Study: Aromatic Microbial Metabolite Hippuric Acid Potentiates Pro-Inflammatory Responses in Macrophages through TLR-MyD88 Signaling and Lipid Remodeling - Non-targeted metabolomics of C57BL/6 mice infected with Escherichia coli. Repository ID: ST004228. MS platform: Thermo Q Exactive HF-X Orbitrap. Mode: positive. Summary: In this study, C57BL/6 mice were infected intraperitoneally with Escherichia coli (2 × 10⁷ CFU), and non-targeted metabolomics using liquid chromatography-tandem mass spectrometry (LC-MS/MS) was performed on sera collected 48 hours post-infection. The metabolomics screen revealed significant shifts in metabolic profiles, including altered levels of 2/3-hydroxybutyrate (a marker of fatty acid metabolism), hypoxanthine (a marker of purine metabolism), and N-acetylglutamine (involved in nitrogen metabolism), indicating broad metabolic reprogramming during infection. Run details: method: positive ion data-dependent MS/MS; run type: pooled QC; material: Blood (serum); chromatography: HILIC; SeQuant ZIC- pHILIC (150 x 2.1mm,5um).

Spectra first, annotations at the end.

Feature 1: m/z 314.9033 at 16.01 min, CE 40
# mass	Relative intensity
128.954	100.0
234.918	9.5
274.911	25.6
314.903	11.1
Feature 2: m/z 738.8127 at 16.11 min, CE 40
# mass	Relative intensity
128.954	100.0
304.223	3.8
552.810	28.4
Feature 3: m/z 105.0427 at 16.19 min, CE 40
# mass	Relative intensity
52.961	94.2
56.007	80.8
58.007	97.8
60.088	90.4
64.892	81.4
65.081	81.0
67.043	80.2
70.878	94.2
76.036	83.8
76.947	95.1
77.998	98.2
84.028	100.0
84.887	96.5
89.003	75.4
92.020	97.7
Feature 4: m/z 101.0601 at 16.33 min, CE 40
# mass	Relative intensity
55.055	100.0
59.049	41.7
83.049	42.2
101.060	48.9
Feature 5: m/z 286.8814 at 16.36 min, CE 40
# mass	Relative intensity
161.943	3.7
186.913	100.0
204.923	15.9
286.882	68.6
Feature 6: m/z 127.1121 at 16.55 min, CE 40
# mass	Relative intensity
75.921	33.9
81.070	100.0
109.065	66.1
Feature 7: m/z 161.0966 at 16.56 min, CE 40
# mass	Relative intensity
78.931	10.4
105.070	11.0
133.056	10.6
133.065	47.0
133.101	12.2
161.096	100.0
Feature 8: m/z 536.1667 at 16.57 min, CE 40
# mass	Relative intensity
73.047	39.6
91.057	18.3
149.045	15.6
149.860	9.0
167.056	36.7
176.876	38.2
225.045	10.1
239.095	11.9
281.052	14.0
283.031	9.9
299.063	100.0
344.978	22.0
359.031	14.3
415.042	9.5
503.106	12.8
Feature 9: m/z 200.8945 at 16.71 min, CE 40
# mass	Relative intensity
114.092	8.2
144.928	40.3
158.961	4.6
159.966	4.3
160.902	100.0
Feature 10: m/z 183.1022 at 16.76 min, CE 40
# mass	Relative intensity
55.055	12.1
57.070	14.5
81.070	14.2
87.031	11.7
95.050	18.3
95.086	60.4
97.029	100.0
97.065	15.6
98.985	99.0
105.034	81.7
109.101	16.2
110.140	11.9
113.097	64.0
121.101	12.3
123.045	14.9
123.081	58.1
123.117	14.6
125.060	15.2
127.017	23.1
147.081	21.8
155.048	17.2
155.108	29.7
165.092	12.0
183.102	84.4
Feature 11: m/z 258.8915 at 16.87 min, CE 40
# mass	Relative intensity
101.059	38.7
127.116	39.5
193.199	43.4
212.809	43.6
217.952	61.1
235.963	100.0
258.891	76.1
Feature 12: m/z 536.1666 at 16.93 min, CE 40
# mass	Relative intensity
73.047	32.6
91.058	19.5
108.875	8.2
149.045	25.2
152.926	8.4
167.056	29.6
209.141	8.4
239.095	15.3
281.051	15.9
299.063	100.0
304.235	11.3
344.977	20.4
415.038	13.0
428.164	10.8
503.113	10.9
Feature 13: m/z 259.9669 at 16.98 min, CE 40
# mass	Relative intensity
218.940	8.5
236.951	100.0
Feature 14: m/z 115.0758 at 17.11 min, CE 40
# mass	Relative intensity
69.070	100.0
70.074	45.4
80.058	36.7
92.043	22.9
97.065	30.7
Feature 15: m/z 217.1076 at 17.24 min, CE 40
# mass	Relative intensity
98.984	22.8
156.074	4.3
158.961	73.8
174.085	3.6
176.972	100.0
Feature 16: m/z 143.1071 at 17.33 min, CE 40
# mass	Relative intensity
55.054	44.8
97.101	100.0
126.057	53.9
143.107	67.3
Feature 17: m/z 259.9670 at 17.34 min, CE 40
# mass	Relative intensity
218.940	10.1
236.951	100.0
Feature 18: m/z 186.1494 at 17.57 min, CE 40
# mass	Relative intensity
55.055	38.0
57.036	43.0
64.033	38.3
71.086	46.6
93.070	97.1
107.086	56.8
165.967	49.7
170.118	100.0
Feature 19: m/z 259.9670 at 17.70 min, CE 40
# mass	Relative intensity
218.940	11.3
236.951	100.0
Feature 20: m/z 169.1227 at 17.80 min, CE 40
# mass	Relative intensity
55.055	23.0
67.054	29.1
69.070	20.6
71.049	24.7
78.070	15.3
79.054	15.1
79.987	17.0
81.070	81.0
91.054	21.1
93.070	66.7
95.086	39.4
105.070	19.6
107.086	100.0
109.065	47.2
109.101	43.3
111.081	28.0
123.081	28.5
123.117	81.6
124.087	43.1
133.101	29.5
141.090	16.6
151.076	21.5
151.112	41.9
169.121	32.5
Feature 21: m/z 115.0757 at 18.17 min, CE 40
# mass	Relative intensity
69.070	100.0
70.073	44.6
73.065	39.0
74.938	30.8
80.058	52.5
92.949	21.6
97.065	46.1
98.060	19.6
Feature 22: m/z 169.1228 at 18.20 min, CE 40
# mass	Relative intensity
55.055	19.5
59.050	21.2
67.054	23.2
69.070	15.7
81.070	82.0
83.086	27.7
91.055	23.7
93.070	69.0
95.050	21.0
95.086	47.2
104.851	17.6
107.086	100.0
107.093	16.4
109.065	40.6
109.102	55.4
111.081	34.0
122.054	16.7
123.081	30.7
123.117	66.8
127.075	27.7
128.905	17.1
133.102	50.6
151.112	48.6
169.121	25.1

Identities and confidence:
1 (314.9033): Unassigned.
2 (738.8127): Unknown.
3 (105.0427): No confident match or formula.
4 (101.0601): Ion C5H9O2+, likely [M+H]+ of C5H8O2; structure open. Likely class: Lactones.
Peak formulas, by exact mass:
55.055: C4H7+ (loss of CH2O2)
59.049: C3H7O+ (loss of C2H2O)
83.049: C5H7O+ (loss of H2O)
101.060: C5H9O2+ (precursor)
Chance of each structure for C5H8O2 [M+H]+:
5-valerolactone, O=C1CCCCO1: 0.24
pent-2-enoic acid, CCC=CC(=O)O: 0.09
4-ethyloxetan-2-one, CCC1CC(=O)O1: 0.05
something else: 0.62
5 (286.8814): No confident match or formula.
6 (127.1121): The ion is C8H15O+.
Peak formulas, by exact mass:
81.070: C6H9+ (loss of C2H6O)
Chance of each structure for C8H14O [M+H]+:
5-ethoxy-3-methylpenta-1,3-diene, C=CC(C)=CCOCC: 0.06
1-cyclobutyl-2-methylprop-2-en-1-ol, C=C(C)C(O)C1CCC1: 0.04
1-ethoxy-2-methylidenecyclopentane, C=C1CCCC1OCC: 0.04
something else: 0.86
7 (161.0966): The ion is C11H13O+. May be an in-source fragment.
Peak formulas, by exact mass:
105.070: C8H9+ (loss of C3H4O)
133.065: C9H9O+ (loss of C2H4)
133.101: C10H13+ (loss of CO)
161.096: C11H13O+ (precursor)
8 (536.1667): No confident match or formula.
9 (200.8945): No annotation.
10 (183.1022): The ion is C10H15O3+.
Peak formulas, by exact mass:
55.055: C4H7+
57.070: C4H9+
81.070: C6H9+
95.050: C6H7O+ (loss of C4H8O2)
95.086: C7H11+ (loss of C3H4O3)
97.029: C5H5O2+ (loss of C5H10O)
97.065: C6H9O+ (loss of C4H6O2)
105.034: C7H5O+ (loss of C3H10O2)
109.101: C8H13+ (loss of C2H2O3)
113.097: C7H13O+ (loss of C3H2O2)
121.101: C9H13+ (loss of CH2O3)
123.045: C7H7O2+ (loss of C3H8O)
123.081: C8H11O+ (loss of C2H4O2)
125.060: C7H9O2+ (loss of C3H6O)
147.081: C10H11O+ (loss of 2 H2O)
155.108: C9H15O2+ (loss of CO)
165.092: C10H13O2+ (loss of H2O)
183.102: C10H15O3+ (precursor)
11 (258.8915): Not annotated.
12 (536.1666): Not annotated.
13 (259.9669): No confident match or formula.
14 (115.0758): The ion is C6H11O2+.
Peak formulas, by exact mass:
69.070: C5H9+ (loss of CH2O2)
97.065: C6H9O+ (loss of H2O)
Chance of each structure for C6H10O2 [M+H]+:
4-ethyl-4-methyloxetan-2-one, CCC1(C)CC(=O)O1: 0.27
5-Hexanolide, CC1CCCC(=O)O1: 0.08
Hexane-2,5-dione, CC(=O)CCC(C)=O: 0.06
Gamma-Caprolactone, CCC1CCC(=O)O1: 0.05
something else: 0.54
15 (217.1076): Unassigned.
16 (143.1071): The ion is C8H15O2+.
Peak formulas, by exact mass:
55.054: C4H7+ (loss of C4H8O2)
97.101: C7H13+ (loss of CH2O2)
143.107: C8H15O2+ (precursor)
Chance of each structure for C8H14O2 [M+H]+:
Cycloheptanecarboxylic acid, O=C(O)C1CCCCCC1: 0.34
3-ethyl-5-methyloxan-2-one, CCC1CC(C)COC1=O: 0.04
something else: 0.62
17 (259.9670): Unknown.
18 (186.1494): The ion is C10H20NO2+.
Peak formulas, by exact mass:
55.055: C4H7+
71.086: C5H11+
93.070: C7H9+ (loss of C3H11NO2)
107.086: C8H11+ (loss of C2H9NO2)
170.118: C9H16NO2+ (loss of CH4)
19 (259.9670): No annotation.
20 (169.1227): The ion is C10H17O2+.
Peak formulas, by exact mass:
55.055: C4H7+
67.054: C5H7+
69.070: C5H9+
71.049: C4H7O+ (loss of C6H10O)
79.054: C6H7+ (loss of C4H10O2)
81.070: C6H9+ (loss of C4H8O2)
91.054: C7H7+ (loss of C3H10O2)
93.070: C7H9+ (loss of C3H8O2)
95.086: C7H11+ (loss of C3H6O2)
105.070: C8H9+ (loss of C2H8O2)
107.086: C8H11+ (loss of C2H6O2)
109.065: C7H9O+ (loss of C3H8O)
109.101: C8H13+ (loss of C2H4O2)
111.081: C7H11O+ (loss of C3H6O)
123.081: C8H11O+ (loss of C2H6O)
123.117: C9H15+ (loss of CH2O2)
133.101: C10H13+ (loss of 2 H2O)
151.112: C10H15O+ (loss of H2O)
169.121: C10H17O2+ (precursor)
21 (115.0757): Ion C6H11O2+, likely [M+H]+ of C6H10O2; structure open.
Peak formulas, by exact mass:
69.070: C5H9+ (loss of CH2O2)
73.065: C4H9O+ (loss of C2H2O)
97.065: C6H9O+ (loss of H2O)
Chance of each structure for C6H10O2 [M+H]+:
Caprolactone, O=C1CCCCCO1: 0.44
Hexane-2,5-dione, CC(=O)CCC(C)=O: 0.04
Gamma-Caprolactone, CCC1CCC(=O)O1: 0.04
3,4-hexanedione, CCC(=O)C(=O)CC: 0.04
something else: 0.44
22 (169.1228): The ion is C10H17O2+.
Peak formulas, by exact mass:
55.055: C4H7+
59.050: C3H7O+
67.054: C5H7+
69.070: C5H9+
81.070: C6H9+ (loss of C4H8O2)
83.086: C6H11+ (loss of C4H6O2)
91.055: C7H7+ (loss of C3H10O2)
93.070: C7H9+ (loss of C3H8O2)
95.050: C6H7O+ (loss of C4H10O)
95.086: C7H11+ (loss of C3H6O2)
107.086: C8H11+ (loss of C2H6O2)
109.065: C7H9O+ (loss of C3H8O)
109.102: C8H13+ (loss of C2H4O2)
111.081: C7H11O+ (loss of C3H6O)
123.081: C8H11O+ (loss of C2H6O)
123.117: C9H15+ (loss of CH2O2)
127.075: C7H11O2+ (loss of C3H6)
133.102: C10H13+ (loss of 2 H2O)
151.112: C10H15O+ (loss of H2O)
169.121: C10H17O2+ (precursor)
